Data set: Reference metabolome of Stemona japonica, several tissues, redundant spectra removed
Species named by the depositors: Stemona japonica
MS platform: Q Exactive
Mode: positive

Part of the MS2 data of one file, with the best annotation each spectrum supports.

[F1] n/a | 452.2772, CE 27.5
55.055 150 [C4H7+]; 57.034 96 [C3H5O+]; 67.055 326 [C5H7+]; 69.071 165 [C5H9+]; 79.055 89 [C6H7+]; 81.071 358 [C6H9+]; 83.086 78 [C6H11+]; 91.055 66 [C7H7+]; 93.070 103 [C7H9+]; 95.086 312 [C7H11+]
97.101 60 [C7H13+]; 98.985 313 [H4O4P+]; 107.086 57 [C8H11+]; 109.101 125 [C8H13+]; 155.010 167 [C3H8O5P+]; 245.227 78 [C18H29+]; 263.237 181 [C18H31O+]; 337.273 1000
Best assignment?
Ion formula C21H43NO7P+; adduct and structure open. Likely class: Glycerophospholipids.

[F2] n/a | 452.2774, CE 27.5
55.055 148 [C4H7+]; 57.034 70 [C3H5O+]; 67.055 313 [C5H7+]; 69.071 151 [C5H9+]; 79.055 81 [C6H7+]; 81.071 315 [C6H9+]; 83.086 97 [C6H11+]; 93.070 75 [C7H9+]; 95.086 241 [C7H11+]; 98.985 299 [H4O4P+]
109.102 118 [C8H13+]; 121.101 54 [C9H13+]; 155.010 162 [C3H8O5P+]; 173.021 57 [C3H10O6P+]; 245.226 75 [C18H29+]; 263.237 161 [C18H31O+]; 337.274 1000; 338.276 70
Best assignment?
Ion formula C21H43NO7P+; adduct and structure open.

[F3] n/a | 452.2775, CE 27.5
55.055 124 [C4H7+]; 57.034 79 [C3H5O+]; 57.071 53 [C4H9+]; 67.055 91 [C5H7+]; 69.071 181 [C5H9+]; 79.055 41 [C6H7+]; 81.071 107 [C6H9+]; 83.086 115 [C6H11+]; 93.070 55 [C7H9+]; 95.086 102 [C7H11+]
97.102 71 [C7H13+]; 121.101 57 [C9H13+]; 311.258 1000 [C19H35O3+]; 312.261 43
Identity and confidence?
[M+H]+ of LPE 16:1, C21H42NO7P (rule-based lipid annotation).

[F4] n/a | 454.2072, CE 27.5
69.034 54 [C4H5O+]; 69.071 47 [C5H9+]; 85.029 127 [C4H5O2+]; 91.055 207 [C7H7+]; 97.029 47 [C5H5O2+]; 97.102 43 [C7H13+]; 105.071 67 [C8H9+]; 111.045 45 [C6H7O2+]; 119.049 351 [C8H7O+]; 121.065 52 [C8H9O+]
127.039 58 [C6H7O3+]; 133.065 95 [C9H9O+]; 139.076 55 [C8H11O2+]; 141.070 53 [C11H9+]; 145.050 43 [C6H9O4+]; 171.175 47 [C11H23O+]; 257.117 1000 [C16H17O3+]; 258.121 59
What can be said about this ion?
C22H32NO9+; most likely C22H28O9 as [M+NH4]+. No structure assigned.

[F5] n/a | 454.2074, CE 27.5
69.034 50 [C4H5O+]; 70.066 168; 85.029 137 [C4H5O2+]; 91.055 68 [C7H7+]; 93.070 43 [C7H9+]; 97.029 51 [C5H5O2+]; 100.113 65; 103.055 43 [C8H7+]; 123.081 74 [C8H11O+]; 133.065 45 [C9H9O+]
136.052 154 [C8H8O2+•]; 137.060 191 [C8H9O2+]; 151.075 1000 [C9H11O2+]; 275.128 940 [C16H19O4+]; 299.128 40
What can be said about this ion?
C22H32NO9+; most likely C22H28O9 as [M+NH4]+. No structure assigned.
Structure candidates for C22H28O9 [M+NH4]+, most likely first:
  0.09 COc1cc(O)cc(CCc2cc(OC)cc(OC3OC(CO)C(O)C(O)C3O)c2)c1
  0.04 COc1cc(CCc2cccc(O)c2OC)cc(OC2OC(CO)C(O)C(O)C2O)c1 (in silico)
  0.87 something else

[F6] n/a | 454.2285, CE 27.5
57.034 363 [C3H5O+]; 57.071 263 [C4H9+]; 81.071 374 [C6H9+]; 85.029 363 [C4H5O2+]; 93.071 299 [C7H9+]; 97.029 410 [C5H5O2+]; 99.081 534 [C6H11O+]; 109.102 634 [C8H13+]; 111.044 667 [C6H7O2+]; 121.065 335 [C8H9O+]
127.039 307 [C6H7O3+]; 127.112 534 [C8H15O+]; 149.096 568 [C10H13O+]; 153.127 316 [C10H17O+]; 155.143 1000 [C10H19O+]; 171.138 643 [C10H19O2+]; 195.102 703 [C11H15O3+]; 410.219 282
Which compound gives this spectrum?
C19H36NO11+; most likely C19H32O11 as [M+NH4]+. No structure assigned.

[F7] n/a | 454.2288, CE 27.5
69.034 313 [C4H5O+]; 71.050 193 [C4H7O+]; 71.086 216 [C5H11+]; 81.034 314 [C5H5O+]; 85.029 1000 [C4H5O2+]; 87.008 431 [C3H3O3+]; 97.029 354 [C5H5O2+]; 99.081 286 [C6H11O+]; 105.019 516 [C3H5O4+]; 109.029 287 [C6H5O2+]
109.102 389 [C8H13+]; 127.039 673 [C6H7O3+]; 127.112 153 [C8H15O+]; 145.050 295 [C6H9O4+]; 145.122 940 [C8H17O2+]; 189.149 271 [C10H21O3+]; 231.050 209 [C9H11O7+]; 454.235 358
Which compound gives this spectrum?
C19H36NO11+; most likely C19H32O11 as [M+NH4]+. No structure assigned.

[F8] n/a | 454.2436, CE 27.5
69.034 57 [C4H5O+]; 70.066 83 [C4H8N+]; 71.050 22 [C4H7O+]; 96.081 20 [C6H10N+]; 111.081 207 [C7H11O+]; 122.097 29 [C8H12N+]; 129.055 21 [C6H9O3+]; 136.113 32 [C9H14N+]; 139.075 23 [C8H11O2+]; 152.107 22 [C9H14NO+]
182.118 49 [C10H16NO2+]; 234.149 34 [C14H20NO2+]; 308.186 109 [C17H26NO4+]; 326.196 54 [C17H28NO5+]; 362.196 24 [C20H28NO5+ (C3H8O3 lost)]; 418.223 27 [C23H32NO6+ (2 H2O lost)]; 436.233 127 [C23H34NO7+ (H2O lost)]; 454.244 1000 [precursor]
What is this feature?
Ion formula C23H36NO8+; adduct and structure open.

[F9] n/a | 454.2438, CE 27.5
69.034 51 [C4H5O+]; 70.066 64 [C4H8N+]; 71.050 23 [C4H7O+]; 96.081 27 [C6H10N+]; 111.081 235 [C7H11O+]; 122.097 22 [C8H12N+]; 124.113 22 [C8H14N+]; 129.055 30 [C6H9O3+]; 136.112 31 [C9H14N+]; 139.075 23 [C8H11O2+]
182.118 61 [C10H16NO2+]; 234.149 35 [C14H20NO2+]; 308.185 132 [C17H26NO4+]; 326.196 59 [C17H28NO5+]; 362.196 31 [C20H28NO5+ (C3H8O3 lost)]; 418.224 27 [C23H32NO6+ (2 H2O lost)]; 436.233 139 [C23H34NO7+ (H2O lost)]; 454.244 1000 [precursor]
Annotation?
Ion formula C23H36NO8+; adduct and structure open.

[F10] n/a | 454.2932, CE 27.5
57.071 213 [C4H9+]; 62.061 261 [C2H8NO+]; 71.086 149 [C5H11+]; 81.071 55 [C6H9+]; 83.086 44 [C6H11+]; 85.102 68 [C6H13+]; 95.086 69 [C7H11+]; 98.985 51 [H4O4P+]; 155.010 60 [C3H8O5P+]; 282.279 124 [C18H36NO+]
313.274 1000 [C19H37O3+]; 314.278 47; 393.240 73 [C19H38O6P+ (C2H7NO lost)]
Annotation?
Fragments are those of a lysophosphatidylethanolamine. Mass fits LPE 16:0, C21H44NO7P, as [M+H]+.

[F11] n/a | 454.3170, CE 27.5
151.039 1000 [C8H7O3+]; 286.274 52 [C17H36NO2+]; 304.284 46 [C17H38NO3+]; 313.274 42 [C19H37O3+]; 436.306 46 [C25H42NO5+ (H2O lost)]; 454.315 50 [precursor]
Identity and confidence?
Ion formula C25H44NO6+; adduct and structure open.

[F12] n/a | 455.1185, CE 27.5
69.034 80 [C4H5O+]; 73.029 53 [C3H5O2+]; 81.034 50 [C5H5O+]; 85.029 132 [C4H5O2+]; 97.029 63 [C5H5O2+]; 115.039 59 [C5H7O3+]; 123.044 104 [C7H7O2+]; 127.039 103 [C6H7O3+]; 133.029 86 [C8H5O2+]; 145.050 83 [C6H9O4+]
151.039 40 [C8H7O3+]; 179.034 1000 [C9H7O4+]; 259.081 40 [C11H15O7+]; 275.055 74 [C14H11O6+]
Annotation?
C20H23O12+; most likely C20H22O12 as [M+H]+. No structure assigned.

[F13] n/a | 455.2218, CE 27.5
55.055 141 [C4H7+]; 79.055 108 [C6H7+]; 91.055 503 [C7H7+]; 105.070 1000 [C8H9+]; 129.070 378 [C10H9+]; 137.060 264 [C8H9O2+]; 141.070 503 [C11H9+]; 155.049 104 [C11H7O+]; 166.078 140 [C13H10+•]; 173.060 103 [C11H9O2+]
175.075 190 [C11H11O2+]; 181.101 229 [C14H13+]; 209.096 108 [C15H13O+]; 227.107 328 [C15H15O2+]; 335.258 97; 409.216 90 [C29H29O2+ (CH2O2 lost)]; 437.211 226 [C30H29O3+ (H2O lost)]; 455.221 544 [precursor]
What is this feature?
Tentative composition C30H31O4+.

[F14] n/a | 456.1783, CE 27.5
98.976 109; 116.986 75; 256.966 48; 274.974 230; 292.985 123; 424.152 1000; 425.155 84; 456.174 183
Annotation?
Unassigned.

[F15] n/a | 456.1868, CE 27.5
155.085 440 [C12H11+]; 158.073 81; 173.096 1000 [C12H13O+]
Which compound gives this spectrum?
Formula only (level 4): C21H26O10, [M+NH4]+.

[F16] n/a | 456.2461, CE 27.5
57.071 145 [C4H9+]; 59.050 1000 [C3H7O+]; 69.034 91 [C4H5O+]; 81.034 58 [C5H5O+]; 85.029 190 [C4H5O2+]; 87.008 76 [C3H3O3+]; 97.029 67 [C5H5O2+]; 105.019 67 [C3H5O4+]; 109.029 60 [C6H5O2+]; 115.112 276 [C7H15O+]
127.039 116 [C6H7O3+]; 145.049 49 [C6H9O4+]; 173.154 52 [C10H21O2+]; 191.164 629 [C10H23O3+]
What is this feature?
C19H38NO11+; most likely C19H34O11 as [M+NH4]+. No structure assigned.

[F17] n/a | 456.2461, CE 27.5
57.071 145 [C4H9+]; 59.050 1000 [C3H7O+]; 69.034 91 [C4H5O+]; 81.034 58 [C5H5O+]; 85.029 190 [C4H5O2+]; 87.008 76 [C3H3O3+]; 97.029 67 [C5H5O2+]; 105.019 67 [C3H5O4+]; 109.029 60 [C6H5O2+]; 115.112 276 [C7H15O+]
127.039 116 [C6H7O3+]; 145.049 49 [C6H9O4+]; 173.154 52 [C10H21O2+]; 191.164 629 [C10H23O3+]
What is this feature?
C19H38NO11+; most likely C19H34O11 as [M+NH4]+. No structure assigned. Likely class: Fatty Acyls.

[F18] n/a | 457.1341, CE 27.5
61.029 69 [C2H5O2+]; 69.034 364 [C4H5O+]; 73.029 130 [C3H5O2+]; 81.034 282 [C5H5O+]; 85.029 700 [C4H5O2+]; 87.045 194 [C4H7O2+]; 91.055 88 [C7H7+]; 97.029 330 [C5H5O2+]; 99.045 82 [C5H7O2+]; 109.029 172 [C6H5O2+]
115.039 435 [C5H7O3+]; 127.039 491 [C6H7O3+]; 133.101 107 [C10H13+]; 145.050 351 [C6H9O4+]; 149.096 128 [C10H13O+]; 163.039 1000 [C9H7O3+]; 259.081 128 [C11H15O7+]; 421.113 138 [C20H21O10+ (2 H2O lost)]
Identity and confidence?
C20H25O12+; most likely C20H24O12 as [M+H]+. No structure assigned.

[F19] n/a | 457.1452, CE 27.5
146.060 1000 [C9H8NO+]; 192.065 709 [C10H10NO3+]
Identity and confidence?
Level 4: C19H24N2O11 | [M+H]+.

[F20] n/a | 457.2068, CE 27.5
69.034 62 [C4H5O+]; 79.055 49 [C6H7+]; 81.071 70 [C6H9+]; 91.055 54 [C7H7+]; 105.070 60 [C8H9+]; 107.086 190 [C8H11+]; 109.102 61 [C8H13+]; 121.101 86 [C9H13+]; 122.073 48; 133.101 1000 [C10H13+]
135.080 86 [C9H11O+]; 137.096 571 [C9H13O+]; 149.133 77 [C11H17+]; 173.133 54 [C13H17+]; 191.143 566 [C13H19O+]
What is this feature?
Ion formula C22H33O10+; adduct and structure open.

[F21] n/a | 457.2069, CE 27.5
69.034 50 [C4H5O+]; 79.055 50 [C6H7+]; 81.070 50 [C6H9+]; 91.055 54 [C7H7+]; 105.070 71 [C8H9+]; 107.086 146 [C8H11+]; 109.102 56 [C8H13+]; 121.102 93 [C9H13+]; 122.073 40; 133.101 1000 [C10H13+]
135.080 72 [C9H11O+]; 137.096 494 [C9H13O+]; 149.133 78 [C11H17+]; 173.132 56 [C13H17+]; 191.143 495 [C13H19O+]
Best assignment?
Ion formula C22H33O10+; adduct and structure open.

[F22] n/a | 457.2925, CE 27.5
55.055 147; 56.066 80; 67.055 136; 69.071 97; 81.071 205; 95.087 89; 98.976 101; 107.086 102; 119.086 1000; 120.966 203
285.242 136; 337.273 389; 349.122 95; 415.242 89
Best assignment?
Not annotated.

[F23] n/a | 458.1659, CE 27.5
61.029 107 [C2H5O2+]; 69.034 280 [C4H5O+]; 73.029 53 [C3H5O2+]; 81.034 160 [C5H5O+]; 85.029 1000 [C4H5O2+]; 87.045 221 [C4H7O2+]; 91.040 74 [C3H7O3+]; 97.029 297 [C5H5O2+]; 99.045 61 [C5H7O2+]; 109.029 112 [C6H5O2+]
115.039 803 [C5H7O3+]; 127.039 468 [C6H7O3+]; 133.050 311 [C5H9O4+]; 145.050 715 [C6H9O4+]; 147.044 315 [C9H7O2+]; 163.060 125 [C6H11O5+]; 259.082 164 [C11H15O7+]; 277.092 202 [C11H17O8+]
Which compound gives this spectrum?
C20H28NO11+; most likely C20H24O11 as [M+NH4]+. No structure assigned.

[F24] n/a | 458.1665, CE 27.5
61.029 100 [C2H5O2+]; 69.034 361 [C4H5O+]; 81.034 184 [C5H5O+]; 85.029 1000 [C4H5O2+]; 87.045 254 [C4H7O2+]; 97.029 448 [C5H5O2+]; 99.045 145 [C5H7O2+]; 109.029 136 [C6H5O2+]; 115.039 604 [C5H7O3+]; 119.049 136 [C8H7O+]
127.039 510 [C6H7O3+]; 133.050 252 [C5H9O4+]; 145.050 774 [C6H9O4+]; 147.044 520 [C9H7O2+]; 163.060 255 [C6H11O5+]; 165.055 114 [C9H9O3+]; 259.081 139 [C11H15O7+]; 277.092 163 [C11H17O8+]
What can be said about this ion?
C20H28NO11+; most likely C20H24O11 as [M+NH4]+. No structure assigned.

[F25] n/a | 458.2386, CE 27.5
69.034 40 [C4H5O+]; 70.066 47 [C4H8N+]; 71.050 31 [C4H7O+]; 85.065 52 [C5H9O+]; 111.081 53 [C7H11O+]; 136.112 67 [C9H14N+]; 152.107 136 [C9H14NO+]; 154.123 49 [C9H16NO+]; 182.117 44 [C10H16NO2+]; 236.164 33 [C14H22NO2+]
252.159 70 [C14H22NO3+]; 278.175 35 [C16H24NO3+]; 296.185 35 [C16H26NO4+]; 352.212 123 [C19H30NO5+]; 369.214 57 [C19H31NO6+•]; 370.222 389 [C19H32NO6+ (C3H4O3 lost)]; 412.234 31 [C21H34NO7+ (CH2O2 lost)]; 458.238 1000 [precursor]
What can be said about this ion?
Ion formula C22H36NO9+; adduct and structure open.

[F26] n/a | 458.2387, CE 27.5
81.071 57 [C6H9+]; 91.055 140 [C7H7+]; 95.086 91 [C7H11+]; 105.070 198 [C8H9+]; 107.086 175 [C8H11+]; 117.070 57 [C9H9+]; 119.086 1000 [C9H11+]; 133.101 114 [C10H13+]; 175.148 319 [C13H19+]
What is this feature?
C22H36NO9+; most likely C22H32O9 as [M+NH4]+. No structure assigned.

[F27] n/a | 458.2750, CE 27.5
70.066 32 [C4H8N+]; 84.081 20 [C5H10N+]; 96.081 22 [C6H10N+]; 110.097 22 [C7H12N+]; 122.097 60 [C8H12N+]; 136.112 38 [C9H14N+]; 137.120 67; 138.128 244 [C9H16N+]; 176.144 20 [C12H18N+]; 232.206 19 [C16H26N+]
250.217 181 [C16H28NO+]; 278.211 152 [C17H28NO2+]; 296.222 227 [C17H30NO3+]; 320.222 19 [C19H30NO3+]; 338.232 42 [C19H32NO4+]; 422.254 28 [C23H36NO6+ (2 H2O lost)]; 440.265 86 [C23H38NO7+ (H2O lost)]; 458.275 1000 [precursor]
What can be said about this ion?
Tentative composition C23H40NO8+.

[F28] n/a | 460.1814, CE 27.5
117.070 65 [C9H9+]; 121.065 103 [C8H9O+]; 131.049 46 [C9H7O+]; 146.073 311 [C10H10O+•]; 162.068 56; 177.091 1000 [C11H13O2+]
What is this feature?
Best formula C20H26O11 as [M+NH4]+; not identified further.

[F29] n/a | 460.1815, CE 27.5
103.055 63 [C8H7+]; 120.081 1000 [C8H10N+]; 166.086 572 [C9H12NO2+]
What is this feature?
Ion formula C20H30NO11+; adduct and structure open.
